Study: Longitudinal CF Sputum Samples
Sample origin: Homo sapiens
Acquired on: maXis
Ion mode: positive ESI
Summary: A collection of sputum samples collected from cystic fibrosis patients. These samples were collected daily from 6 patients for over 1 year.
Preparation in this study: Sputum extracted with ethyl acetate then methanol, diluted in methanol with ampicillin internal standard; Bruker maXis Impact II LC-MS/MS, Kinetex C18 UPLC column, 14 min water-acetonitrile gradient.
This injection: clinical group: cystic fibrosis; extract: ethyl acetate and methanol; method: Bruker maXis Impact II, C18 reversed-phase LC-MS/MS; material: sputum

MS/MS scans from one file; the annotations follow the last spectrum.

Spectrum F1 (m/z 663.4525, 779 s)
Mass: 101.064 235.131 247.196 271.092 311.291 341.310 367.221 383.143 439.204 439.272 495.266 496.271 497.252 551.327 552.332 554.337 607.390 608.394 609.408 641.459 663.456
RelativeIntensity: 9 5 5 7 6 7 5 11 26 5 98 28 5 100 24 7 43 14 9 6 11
annotation: - - - - - - - [C22H24O4P+] [C26H32O4P+] - [C30H40O4P+] - - [C34H48O4P+] - - [C38H56O4P+] - - - [C42H64O4P+ (precursor)]
Spectrum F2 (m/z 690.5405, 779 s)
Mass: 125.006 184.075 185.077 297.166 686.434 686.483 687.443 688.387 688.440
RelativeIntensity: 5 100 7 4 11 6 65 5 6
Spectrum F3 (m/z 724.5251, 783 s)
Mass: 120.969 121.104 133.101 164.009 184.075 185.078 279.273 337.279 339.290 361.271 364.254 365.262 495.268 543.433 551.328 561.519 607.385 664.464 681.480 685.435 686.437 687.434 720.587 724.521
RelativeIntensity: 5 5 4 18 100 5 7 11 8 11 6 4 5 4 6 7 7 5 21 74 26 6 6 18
annotation: [C2H2O4P+] - [C10H13+] [C2H8NNaO4P+] - - - - - - - - - - - - - [C36H68NNaO6P+] [C37H71NaO7P+] - - - - [C39H76NNaO7P+ (precursor)]
Spectrum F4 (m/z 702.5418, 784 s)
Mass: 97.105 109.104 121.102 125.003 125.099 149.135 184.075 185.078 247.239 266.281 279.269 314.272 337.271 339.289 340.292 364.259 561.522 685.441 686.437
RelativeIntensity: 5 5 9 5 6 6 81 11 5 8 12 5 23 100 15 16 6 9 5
annotation: - - [C9H13+] - - [C11H17+] - - - - [C19H35O+] [C18H36NO3+] - [C21H39O3+] - - - - -
Spectrum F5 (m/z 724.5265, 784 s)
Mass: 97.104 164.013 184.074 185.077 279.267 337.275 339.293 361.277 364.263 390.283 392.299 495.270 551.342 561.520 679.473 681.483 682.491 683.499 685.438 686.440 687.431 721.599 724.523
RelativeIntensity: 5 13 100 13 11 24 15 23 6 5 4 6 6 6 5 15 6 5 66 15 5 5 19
annotation: - - - - [C17H36NaO+] - - [C23H37O3+] - - - - - - [C37H69NaO7P+] [C37H71NaO7P+] - - - - - - [C39H76NNaO7P+ (precursor)]
Spectrum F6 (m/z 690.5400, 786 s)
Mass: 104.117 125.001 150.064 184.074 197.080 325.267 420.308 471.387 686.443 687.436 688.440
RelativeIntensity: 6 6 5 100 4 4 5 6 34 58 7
annotation: - [C2H6O4P+] - [C5H15NO4P+] [C10H13O4+] - - - - - -
Spectrum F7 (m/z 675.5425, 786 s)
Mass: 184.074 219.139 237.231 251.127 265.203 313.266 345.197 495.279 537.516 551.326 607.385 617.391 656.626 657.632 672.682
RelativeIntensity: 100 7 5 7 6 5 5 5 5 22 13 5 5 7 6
annotation: [C5H15NO4P+] [C14H19O2+] - - - - - - - - - - - - -
Spectrum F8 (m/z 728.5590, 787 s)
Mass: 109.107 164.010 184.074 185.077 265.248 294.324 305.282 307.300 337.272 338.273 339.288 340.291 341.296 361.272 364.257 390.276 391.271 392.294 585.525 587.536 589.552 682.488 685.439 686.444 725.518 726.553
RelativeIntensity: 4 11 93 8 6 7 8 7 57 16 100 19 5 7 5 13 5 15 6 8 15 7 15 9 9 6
annotation: - [C4H7NO4P+] [C5H15NO4P+] - - - [C21H37O+] [C21H39O+] [C21H37O3+] - [C21H39O3+] - - [C23H37O3+] - [C20H41NO4P+] - - [C39H69O3+] - - - - - - -
Spectrum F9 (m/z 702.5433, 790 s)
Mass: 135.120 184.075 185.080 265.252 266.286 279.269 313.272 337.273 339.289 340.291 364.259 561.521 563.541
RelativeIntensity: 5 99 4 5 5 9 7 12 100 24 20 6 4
annotation: - - - [C18H33O+] [C18H36N+] [C19H35O+] [C19H37O3+] [C21H37O3+] [C21H39O3+] - [C18H39NO4P+] - [C37H71O3+]
Spectrum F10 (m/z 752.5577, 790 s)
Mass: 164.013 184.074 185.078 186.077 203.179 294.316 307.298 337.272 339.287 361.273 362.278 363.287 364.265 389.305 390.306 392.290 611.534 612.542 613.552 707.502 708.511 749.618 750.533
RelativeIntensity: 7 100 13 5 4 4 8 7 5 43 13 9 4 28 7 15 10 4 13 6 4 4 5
annotation: - [C5H15NO4P+] - - [C15H23+] [C20H40N+] [C21H39O+] [C21H37O3+] - [C23H37O3+] - [C23H39O3+] - [C25H41O3+] - - - - - [C41H72O7P+] - - -
Spectrum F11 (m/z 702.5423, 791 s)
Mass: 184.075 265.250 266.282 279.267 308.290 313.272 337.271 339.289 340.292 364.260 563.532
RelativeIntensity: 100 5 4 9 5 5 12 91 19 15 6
annotation: - - - [C19H35O+] - [C19H37O3+] - [C21H39O3+] - [C18H39NO4P+] -
Spectrum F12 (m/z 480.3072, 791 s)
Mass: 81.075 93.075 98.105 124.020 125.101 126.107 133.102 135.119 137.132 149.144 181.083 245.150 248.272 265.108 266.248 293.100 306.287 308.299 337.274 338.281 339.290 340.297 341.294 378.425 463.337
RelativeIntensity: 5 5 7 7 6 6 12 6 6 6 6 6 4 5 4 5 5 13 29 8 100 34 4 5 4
annotation: - - - - - - [C10H13+] [C10H15+] [C10H17+] - - - - - [C17H32NO+] - - [C20H38NO+] [C21H37O3+] - [C21H39O3+] - - - -
Spectrum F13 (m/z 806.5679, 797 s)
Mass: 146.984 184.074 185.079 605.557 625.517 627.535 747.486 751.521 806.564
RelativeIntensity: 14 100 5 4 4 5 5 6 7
annotation: [C4H4O4P+] [C5H15NO4P+] - [C39H73O4+] - - - - [C46H81NO8P+ (precursor)]
Spectrum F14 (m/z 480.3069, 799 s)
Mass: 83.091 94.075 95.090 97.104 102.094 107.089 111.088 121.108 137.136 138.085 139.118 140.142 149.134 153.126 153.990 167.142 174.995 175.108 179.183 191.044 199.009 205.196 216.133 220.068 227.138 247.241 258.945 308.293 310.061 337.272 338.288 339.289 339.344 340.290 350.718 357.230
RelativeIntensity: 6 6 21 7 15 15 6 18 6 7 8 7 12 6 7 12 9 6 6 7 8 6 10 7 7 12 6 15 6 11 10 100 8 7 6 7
annotation: - - - - - - - - - - - - [C11H17+] - [C2H5NO5P+] [C11H19O+] - - - - - [C15H25+] - - - [C18H31+] - [C20H38NO+] - - - [C21H39O3+] - - - -
Spectrum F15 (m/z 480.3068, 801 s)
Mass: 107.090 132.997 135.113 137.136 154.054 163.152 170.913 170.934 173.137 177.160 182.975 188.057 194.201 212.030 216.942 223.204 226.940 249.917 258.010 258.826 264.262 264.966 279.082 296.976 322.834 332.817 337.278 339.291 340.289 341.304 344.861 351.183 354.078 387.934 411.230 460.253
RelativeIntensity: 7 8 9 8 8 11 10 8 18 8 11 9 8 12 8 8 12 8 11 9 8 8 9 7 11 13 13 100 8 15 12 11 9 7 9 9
annotation: - - - - - - - - - - - - - - - - - - - - - - - - - - [C21H37O3+] [C21H39O3+] [C20H38NO3+] [C21H41O3+] - - - - - -

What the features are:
F1 (663.4525): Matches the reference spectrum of Tris(2,4-di-tert-butylphenyl)phosphate. Formula C42H63O4P, ion [M+H]+, structure CC(C)(C)c1ccc(OP(=O)(Oc2ccc(C(C)(C)C)cc2C(C)(C)C)Oc2ccc(C(C)(C)C)cc2C(C)(C)C)c(C(C)(C)C)c1. Belongs to Organic acids and derivatives / Organic phosphoric acids and derivatives.
F2 (690.5405): [M+H]+ of PC O-30:1, C38H76NO7P (rule-based lipid annotation).
F3 (724.5251): The ion is C39H76NNaO7P+. Class: Glycerophospholipids. This ion alone may not settle the call.
F4 (702.5418): The ion is C39H77NO7P+. Class: Glycerophospholipids.
F5 (724.5265): The ion is C39H76NNaO7P+. Class: Glycerophospholipids. This ion alone may not settle the call.
F6 (690.5400): ether phosphatidylcholine; PC O-30:1; C38H76NO7P; [M+H]+.
F7 (675.5425): sphingomyelin; SM 32:1;O2; C37H75N2O6P; [M+H]+.
F8 (728.5590): The ion is C41H79NO7P+. Class: Glycerophospholipids.
F9 (702.5433): The ion is C39H77NO7P+. Class: Glycerophospholipids.
F10 (752.5577): The ion is C43H79NO7P+. Class: Glycerophospholipids.
F11 (702.5423): The ion is C39H77NO7P+. Class: Glycerophospholipids.
F12 (480.3072): [M+H]+ of LPE 18:1, C23H46NO7P (rule-based lipid annotation).
F13 (806.5679): C46H81NO8P+; most likely C46H80NO8P as [M+H]+. No structure assigned. Class: Glycerophospholipids.
F14 (480.3069): lysophosphatidylethanolamine; LPE 18:1; C23H46NO7P; [M+H]+.
F15 (480.3068): Lipid: LPE 18:1 (C23H46NO7P, [M+H]+).
